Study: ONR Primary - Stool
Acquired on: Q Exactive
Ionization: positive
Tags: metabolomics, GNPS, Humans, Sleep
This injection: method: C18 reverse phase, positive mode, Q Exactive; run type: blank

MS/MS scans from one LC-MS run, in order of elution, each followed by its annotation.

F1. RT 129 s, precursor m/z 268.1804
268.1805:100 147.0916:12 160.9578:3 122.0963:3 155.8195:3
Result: Likely formula C17H21N3 ([M+H]+, ion C17H22N3+). (p = 0.91).
Peak formulas, by exact mass: m/z 268.1805 C17H22N3+ precursor; m/z 147.0916 C9H11N2+; m/z 122.0963 C8H12N+
Chance of each structure for C17H21N3 [M+H]+: 4-(1,3-dimethyl-2H-benzimidazol-2-yl)-N,N-dimethylaniline, CN(C)c1ccc(C2N(C)c3ccccc3N2C)cc1: 0.10; 1,2-bis(4-ethylphenyl)guanidine, CCc1ccc(N=C(N)Nc2ccc(CC)cc2)cc1: 0.03; not listed: 0.87

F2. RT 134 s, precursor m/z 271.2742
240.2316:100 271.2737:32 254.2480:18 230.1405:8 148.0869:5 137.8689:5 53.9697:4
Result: Likely formula C16H34N2O ([M+H]+, ion C16H35N2O+). (p = 0.96).
Peak formulas, by exact mass: m/z 271.2737 C16H35N2O+ precursor; m/z 254.2480 C16H32NO+ loss of NH3; m/z 240.2316 C15H30NO+ loss of CH5N
Chance of each structure for C16H34N2O [M+H]+: N-(3-aminopropyl)-N-methyldodecanamide, CCCCCCCCCCCC(=O)N(C)CCCN: 0.12; not listed: 0.88

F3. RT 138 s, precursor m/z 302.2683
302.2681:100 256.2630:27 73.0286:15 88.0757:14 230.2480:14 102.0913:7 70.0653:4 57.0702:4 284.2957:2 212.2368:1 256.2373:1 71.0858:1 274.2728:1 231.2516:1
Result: Likely formula C17H35NO3 ([M+H]+, ion C17H36NO3+). (p = 0.75).
Peak formulas, by exact mass: m/z 302.2681 C17H36NO3+ precursor; m/z 256.2630 C16H34NO+ loss of CH2O2; m/z 230.2480 C14H32NO+ loss of C3H4O2; m/z 212.2368 C14H30N+ loss of C3H6O3; m/z 102.0913 C5H12NO+; m/z 88.0757 C4H10NO+; m/z 73.0286 C3H5O2+; m/z 71.0858 C5H11+; m/z 70.0653 C4H8N+; m/z 57.0702 C4H9+
